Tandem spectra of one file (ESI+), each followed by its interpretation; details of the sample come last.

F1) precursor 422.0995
286.0265[100] [C15H9ClNO3+]|318.0525[25] [C16H13ClNO4+]|258.0315[17] [C14H9ClNO2+]|422.0990[15] [C20H21ClNO7+ precursor]|376.0581[9] [C18H15ClNO6+]|346.0841[5] [C18H17ClNO4+ (piece *Cc1nc(C)c(C(=O)OC)c(-c2ccccc2Cl)c1C(=O)OCC)]
Result: C20H20ClNO7, seen as [M+H]+; assigned to O-Des[2-aminoethyl]-O-carboxymethyl dehydroamlodipine, CCOC(=O)c1c(COCC(=O)O)nc(C)c(C(=O)OC)c1-c1ccccc1Cl. Likely class: Benzene and substituted derivatives. Retention 8.4 min.
Chance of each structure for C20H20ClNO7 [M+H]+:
  O-Des[2-aminoethyl]-O-carboxymethyl dehydroamlodipine, CCOC(=O)c1c(COCC(=O)O)nc(C)c(C(=O)OC)c1-c1ccccc1Cl 0.94
  something else 0.06

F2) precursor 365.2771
365.2772[100] [C19H38N2NaO3+ precursor]|307.2719[62] [C17H36N2NaO+]|262.2142[48] [C15H29NNaO+]|126.0528[46] [C4H9NNaO2+]|240.2321[39] [C15H30NO+]
Result: [M+Na]+ of C19H38N2O3: Lauramidopropyl betaine, CCCCCCCCCCCC(=O)NCCC[N+](C)(C)CC(=O)[O-], or an isomer much like it. Retention 8.5 min.
Chance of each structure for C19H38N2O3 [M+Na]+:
  Lauramidopropyl betaine, CCCCCCCCCCCC(=O)NCCC[N+](C)(C)CC(=O)[O-] 0.94
  something else 0.06

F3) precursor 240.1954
130.1591[100] [C8H20N+]|111.0444[72] [C6H7O2+]|128.1435[11] [C8H18N+]|240.1957[6] [C14H26NO2+ precursor]
Result: Likely formula C14H25NO2 ([M+H]+, ion C14H26NO2+). Retention 8.6 min.
Chance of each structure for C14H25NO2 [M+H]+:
  [5-[(octylamino)methyl]furan-2-yl]methanol, CCCCCCCCNCc1ccc(CO)o1 0.45
  [5-[(dibutylamino)methyl]furan-2-yl]methanol, CCCCN(CCCC)Cc1ccc(CO)o1 0.24
  [5-[[bis(2-methylpropyl)amino]methyl]furan-2-yl]methanol, CC(C)CN(Cc1ccc(CO)o1)CC(C)C 0.04
  something else 0.27

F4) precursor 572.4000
131.0703[100] [C6H11O3+]|103.0756[15] [C5H11O2+]|117.0912[11] [C6H13O2+]|189.1117[5] [C9H17O4+]|115.0757[4] [C6H11O2+]|175.1329[4] [C9H19O3+]
Result: Likely formula C27H54O11 ([M+NH4]+, ion C27H58NO11+). Likely class: Organooxygen compounds. Retention 8.5 min.
Chance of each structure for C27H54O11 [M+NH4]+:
  CC(O)COC(C)COC(C)COC(C)COC(C)COC(C)COC(C)COC(C)COC(C)C(=O)O (in silico) 0.21
  CC(O)COC(C)COC(C)COC(C)C(=O)OC(C)COC(C)COC(C)COC(C)COC(C)CO 0.06
  CC(O)COC(C)COC(C)COC(C)COC(C)COC(C)COC(C)COC(C)COCCC(=O)O 0.04
  something else 0.69

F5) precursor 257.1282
257.1284[100] [C15H17N2O2+ precursor]|215.0815[43] [C12H11N2O2+]|179.1179[21]|187.0866[18] [C11H11N2O+]|200.0704[9] [C12H10NO2+]|164.0703[4] [C9H10NO2+]|201.0788[4]|170.0601[4] [C11H8NO+]|172.0751[3] [C11H10NO+]|110.0965[3]|94.0656[3] [C6H8N+]|216.0895[2]|123.0444[2] [C7H7O2+]|198.0551[2] [C12H8NO2+]
Result: C15H16N2O2, [M+H]+: IPPD-Q or an isomer (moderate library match). CC(C)NC1=CC(=O)C(Nc2ccccc2)=CC1=O. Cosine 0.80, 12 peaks. Retention 8.8 min.

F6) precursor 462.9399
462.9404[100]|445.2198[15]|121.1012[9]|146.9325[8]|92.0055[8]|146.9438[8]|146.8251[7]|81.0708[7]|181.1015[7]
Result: No annotation. Retention 8.8 min.

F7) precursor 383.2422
139.1117[100] [C9H15O+]|121.0650[96] [C8H9O+]|227.1274[74] [C12H19O4+]|111.1172[47] [C8H15+]|97.1015[47] [C7H13+]|165.0913[45] [C10H13O2+]|183.1381[44] [C11H19O2+]|157.1226[34] [C9H17O2+]|121.1015[30] [C9H13+]|99.0448[28] [C5H7O2+]|89.0603[28]|93.0703[25] [C7H9+]|97.0653[24] [C6H9O+]|209.1170[15] [C12H17O3+]|95.0859[13] [C7H11+]|313.2065[12]|133.0864[12]|365.2353[11]
Result: Likely formula C21H34O6 ([M+H]+, ion C21H35O6+). Retention 8.7 min.

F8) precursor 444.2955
183.1380[100] [C11H19O2+]|165.0910[86] [C10H13O2+]|121.0650[83] [C8H9O+]|139.1117[76] [C9H15O+]|409.2629[75]|271.1538[75] [C14H23O5+]|117.0548[66] [C5H9O3+]|111.1172[53] [C8H15+]|157.1222[48] [C9H17O2+]|113.0600[46] [C6H9O2+]|89.0602[32] [C4H9O2+]|349.2002[21]|133.0860[20] [C6H13O3+]|121.1014[16] [C9H13+]|83.0863[13] [C6H11+]|209.1170[12] [C12H17O3+]|93.0705[12] [C7H9+]|147.0442[12] [C9H7O2+]
Result: Likely formula C23H38O7 ([M+NH4]+, ion C23H42NO7+). Retention 8.8 min.

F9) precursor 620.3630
103.0394[100] [C4H7O3+]|87.0446[97] [C4H7O2+]|585.3273[94] [C30H49O11+]|97.1016[46] [C7H13+]|131.0703[35] [C6H11O3+]|83.0862[34] [C6H11+]|175.0964[32] [C8H15O4+]|143.1063[25] [C8H15O2+]|121.0652[23] [C8H9O+]|539.3205[20]|89.0603[20] [C4H9O2+]|133.0859[14] [C6H13O3+]|307.1904[14] [C18H27O4+]|125.0963[13] [C8H13O+]|169.1223[11] [C10H17O2+]|147.0806[10] [C10H11O+]|567.3145[10]|147.0654[9] [C6H11O4+]
Result: Likely formula C30H50O12 ([M+NH4]+, ion C30H54NO12+). Retention 8.6 min.

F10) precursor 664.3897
103.0394[100] [C4H7O3+]|87.0446[80] [C4H7O2+]|629.3527[45] [C32H53O12+]|131.0705[32] [C6H11O3+]|97.1018[32] [C7H13+]|83.0860[24] [C6H11+]|175.0970[23] [C8H15O4+]|89.0602[23] [C4H9O2+]|143.1067[19] [C8H15O2+]|307.1907[15] [C18H27O4+]|133.0858[14] [C6H13O3+]|121.0648[13] [C8H9O+]|583.3468[11]|169.1226[9] [C10H17O2+]|125.0963[9] [C8H13O+]|664.3849[8] [C32H58NO13+ precursor]|165.0909[8] [C10H13O2+]|147.0650[7] [C6H11O4+]
Result: Likely formula C32H54O13 ([M+NH4]+, ion C32H58NO13+). Retention 8.6 min.

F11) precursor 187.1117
187.1116[100] [C13H15O+ precursor]|91.0547[57] [C7H7+]|109.0652[44] [C7H9O+]|131.0493[28] [C9H7O+]|81.0705[26] [C6H9+]|129.0700[10] [C10H9+]|145.1012[9] [C11H13+]|169.1014[9] [C13H13+]|105.0702[8] [C8H9+]|105.0337[7] [C7H5O+]|79.0548[6] [C6H7+]|159.1166[5] [C12H15+]|154.0779[5]|141.0698[4] [C11H9+]|117.0702[4] [C9H9+]|131.0857[4] [C10H11+]|159.0801[4] [C11H11O+]|103.0548[3] [C8H7+]
Result: The ion is C13H15O+. Retention 8.5 min.

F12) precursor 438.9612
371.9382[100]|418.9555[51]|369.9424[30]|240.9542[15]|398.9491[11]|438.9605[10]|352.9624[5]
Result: Not annotated. Retention 8.8 min.

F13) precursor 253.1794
235.1691[100] [C15H23O2+]|207.1742[17] [C14H23O+]|109.0651[17] [C7H9O+]|189.1638[15] [C14H21+]|93.0703[12] [C7H9+]|81.0704[12] [C6H9+]|95.0860[12] [C7H11+]|133.1012[10] [C10H13+]|109.1015[9] [C8H13+]|163.1479[8] [C12H19+]|253.1788[8] [C15H25O3+ precursor]|119.0858[7] [C9H11+]|107.0860[6] [C8H11+]|121.1014[6] [C9H13+]|147.1171[6] [C11H15+]|161.0967[5]|105.0703[5] [C8H9+]|123.1172[5] [C9H15+]
Result: The ion is C15H25O3+. Retention 8.7 min.

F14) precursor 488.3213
183.1380[100] [C11H19O2+]|121.0649[58] [C8H9O+]|139.1117[51] [C9H15O+]|453.2848[46] [C25H41O7+]|315.1801[36] [C16H27O6+]|89.0602[33] [C4H9O2+]|99.0444[26] [C5H7O2+]|165.0909[26] [C10H13O2+]|133.0859[24] [C6H13O3+]|209.1172[22] [C12H17O3+]|121.1014[17] [C9H13+]|111.1172[16] [C8H15+]|157.1223[15] [C9H17O2+]|97.0653[12] [C6H9O+]|97.1016[12] [C7H13+]|93.0704[11] [C7H9+]|113.0600[10] [C6H9O2+]|87.0444[6] [C4H7O2+]
Result: Likely formula C25H42O8 ([M+NH4]+, ion C25H46NO8+). Retention 8.8 min.

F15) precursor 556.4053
115.0756[100] [C6H11O2+]|117.0912[74] [C6H13O2+]|175.1330[28] [C9H19O3+]|97.0651[23] [C6H9O+]|233.1741[5]|173.1179[5] [C9H17O3+]|101.0601[5] [C5H9O2+]|521.2489[5]|528.9593[4]|81.0705[4] [C6H9+]
Result: Likely formula C27H54O10 ([M+NH4]+, ion C27H58NO10+). Retention 8.7 min.

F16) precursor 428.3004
127.1119[100] [C8H15O+]|109.1016[42] [C8H13+]|347.2213[14]|393.2276[14]|365.2324[13] [C21H33O5+]|87.0447[11] [C4H7O2+]|227.1281[11] [C12H19O4+]|103.0391[10] [C4H7O3+]|121.0650[9] [C8H9O+]|261.1849[7]|133.0861[6]|165.0908[6] [C10H13O2+]|229.1594[5] [C16H21O+]|415.4482[5]|97.0655[5] [C6H9O+]|278.0371[4]
Result: The ion is C23H42NO6+. Retention 8.8 min.

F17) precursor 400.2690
227.1276[100] [C12H19O4+]|139.1117[62] [C9H15O+]|121.0650[54] [C8H9O+]|157.1222[43] [C9H17O2+]|165.0909[40] [C10H13O2+]|183.1379[33] [C11H19O2+]|365.2324[32] [C21H33O5+]|97.1016[29] [C7H13+]|111.1171[25] [C8H15+]|97.0652[20] [C6H9O+]|89.0602[17]|121.1014[15] [C9H13+]|209.1170[13] [C12H17O3+]|133.0859[13]|93.0703[10] [C7H9+]|99.0445[6] [C5H7O2+]|139.0755[4] [C8H11O2+]|147.0803[4] [C10H11O+]
Result: Likely formula C21H34O6 ([M+NH4]+, ion C21H38NO6+). Retention 8.8 min.

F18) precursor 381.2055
363.1956[100] [C24H27O3+]|381.2056[79] [C24H29O4+ precursor]|223.1118[63] [C16H15O+]|321.1836[45]|285.1633[34]|345.1844[32]|197.0963[24] [C14H13O+]|123.0807[21] [C8H11O+]|303.1733[20]|171.0804[17] [C12H11O+]|95.0861[15] [C7H11+]|275.1443[14] [C20H19O+]|133.1012[14] [C10H13+]|99.0447[13] [C5H7O2+]|193.1227[12] [C12H17O2+]|237.1280[12] [C17H17O+]|209.0968[11] [C15H13O+]|187.0747[11]
Result: The ion is C24H29O4+. Retention 8.4 min.

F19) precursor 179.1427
179.1427[100] [C12H19O+ precursor]|109.0650[18] [C7H9O+]|133.1010[16] [C10H13+]|95.0859[16] [C7H11+]|119.0857[14] [C9H11+]|81.0702[12] [C6H9+]|105.0703[11] [C8H9+]|161.0957[10]|121.1012[8] [C9H13+]|123.0803[8] [C8H11O+]|137.0958[8] [C9H13O+]|161.1322[7] [C12H17+]|161.0594[6]|109.1012[6] [C8H13+]|151.1115[5] [C10H15O+]|151.0753[5]|133.0647[4]|137.0596[4]
Result: The ion is C12H19O+. Retention 8.6 min.

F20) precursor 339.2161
139.1117[100] [C9H15O+]|157.1225[57] [C9H17O2+]|183.1016[56] [C10H15O3+]|121.0650[53] [C8H9O+]|111.1171[45] [C8H15+]|97.0652[45] [C6H9O+]|97.1016[33] [C7H13+]|165.0915[32] [C10H13O2+]|121.1013[27] [C9H13+]|89.0602[16]|93.0703[15] [C7H9+]|95.0497[15] [C6H7O+]|294.1285[14]|95.0860[12] [C7H11+]|81.0706[10] [C6H9+]|321.2060[9] [C19H29O4+]|80.9485[8]|123.0802[7] [C8H11O+]
Result: The ion is C19H31O5+. Retention 8.7 min.

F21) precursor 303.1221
209.0444[100] [C10H9O5+]|303.1229[72] [C17H19O5+ precursor]|111.0807[38] [C7H11O+]|275.1275[37] [C16H19O4+]|165.0546[15] [C9H9O3+]|191.0337[14] [C10H7O4+]|257.1173[8] [C16H17O3+]|137.0595[6] [C8H9O2+]|247.1322[5]|215.1071[5] [C14H15O2+]|121.0650[4] [C8H9O+]
Result: The ion is C17H19O5+. Retention 8.4 min.

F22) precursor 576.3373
541.3010[100] [C28H45O10+]|103.0393[63] [C4H7O3+]|87.0446[41] [C4H7O2+]|83.0861[37] [C6H11+]|97.1016[25] [C7H13+]|131.0704[22] [C6H11O3+]|495.2965[16] [C27H43O8+]|121.0647[15] [C8H9O+]|143.1064[14] [C8H15O2+]|523.2921[13] [C28H43O9+]|175.0968[13] [C8H15O4+]|89.0602[11] [C4H9O2+]|125.0963[9] [C8H13O+]|169.1226[7] [C10H17O2+]|135.0809[7] [C9H11O+]|133.0858[7] [C6H13O3+]|165.0911[7] [C10H13O2+]|409.2581[6] [C23H37O6+]
Result: Likely formula C28H46O11 ([M+NH4]+, ion C28H50NO11+). Retention 8.5 min.

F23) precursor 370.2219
335.1851[100] [C19H27O5+]|157.1223[63] [C9H17O2+]|139.1117[39] [C9H15O+]|317.1742[24]|111.1171[19] [C8H15+]|97.1018[16] [C7H13+]|223.0600[16]|121.1012[13] [C9H13+]|289.1783[13]|277.1439[13] [C16H21O4+]|121.0287[12] [C7H5O2+]|103.0393[11] [C4H7O3+]|151.0752[11] [C9H11O2+]|107.0495[8] [C7H7O+]|97.0655[7] [C6H9O+]|81.0706[7] [C6H9+]|95.0860[6] [C7H11+]|271.1690[6] [C18H23O2+]
Result: Likely formula C19H28O6 ([M+NH4]+, ion C19H32NO6+). Retention 8.8 min.

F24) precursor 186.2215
186.2215[100] [C12H28N+ precursor]|85.1017[24] [C6H13+]|126.0552[7]|84.9603[5]|116.1073[4]|138.0552[3]|144.0655[3]|98.0604[2]|84.0452[2]|135.0072[1]|158.9757[1]|88.8666[1]
Result: The ion is C12H28N+. Likely class: Organonitrogen compounds. Retention 8.8 min.

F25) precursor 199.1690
199.1689[100] [C12H23O2+ precursor]|81.0704[93] [C6H9+]|107.0858[45] [C8H11+]|163.1481[35] [C12H19+]|123.1171[31] [C9H15+]|95.0859[31] [C7H11+]|121.1013[28] [C9H13+]|93.0704[26] [C7H9+]|83.0860[18] [C6H11+]|85.0652[12] [C5H9O+]|79.0549[11] [C6H7+]|99.0810[11] [C6H11O+]|135.1164[9] [C10H15+]|109.1014[7] [C8H13+]|97.1013[6] [C7H13+]|171.1164[6]|111.0804[6] [C7H11O+]|143.0853[6]
Result: The ion is C12H23O2+. Retention 8.6 min.

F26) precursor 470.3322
87.0446[100] [C4H7O2+]|117.0913[56] [C6H13O2+]|175.1329[22] [C9H19O3+]|233.1745[8] [C12H25O4+]
Result: Likely formula C22H44O9 ([M+NH4]+, ion C22H48NO9+). Retention 8.4 min.

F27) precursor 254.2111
237.1848[100] [C15H25O2+]|179.1430[79] [C12H19O+]|219.1743[31] [C15H23O+]|177.1638[21] [C13H21+]|236.1726[21]|254.2112[20] [C15H28NO2+ precursor]|201.1638[19] [C15H21+]|191.1793[8] [C14H23+]|163.1118[7]
Result: The ion is C15H28NO2+. Retention 8.6 min.

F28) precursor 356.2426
139.1117[100] [C9H15O+]|157.1223[82] [C9H17O2+]|183.1016[53] [C10H15O3+]|321.2057[34] [C19H29O4+]|165.0909[32] [C10H13O2+]|121.0650[31] [C8H9O+]|111.1172[25] [C8H15+]|121.1013[25] [C9H13+]|97.0653[21] [C6H9O+]|97.1016[13] [C7H13+]|89.0602[10]|93.0703[10] [C7H9+]|183.1375[8] [C11H19O2+]|95.0492[7] [C6H7O+]|99.0444[7] [C5H7O2+]|95.0860[5] [C7H11+]|83.0497[4] [C5H7O+]
Result: Likely formula C19H30O5 ([M+NH4]+, ion C19H34NO5+). Likely class: Organooxygen compounds. Retention 8.6 min.

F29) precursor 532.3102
497.2747[100] [C26H41O9+]|83.0861[33] [C6H11+]|103.0395[28] [C4H7O3+]|87.0447[15] [C4H7O2+]|143.1068[12] [C8H15O2+]|479.2643[12] [C26H39O8+]|97.1016[10] [C7H13+]|131.0704[10] [C6H11O3+]|121.0651[9] [C8H9O+]|451.2679[9]|135.0805[6] [C9H11O+]|125.0966[5] [C8H13O+]|89.0602[4] [C4H9O2+]|165.0547[4] [C9H9O3+]
Result: Likely formula C26H42O10 ([M+NH4]+, ion C26H46NO10+). Retention 8.5 min.

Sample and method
Source given for the study: environmental samples
Instrument: Q Exactive
Preparation in this study: Seawater solid-phase extraction on PPL cartridges, analysed by untargeted LC-MS/MS on a Q Exactive.
Sample metadata: extract: PPL solid-phase extraction; material: coastal sea water DOM
Title: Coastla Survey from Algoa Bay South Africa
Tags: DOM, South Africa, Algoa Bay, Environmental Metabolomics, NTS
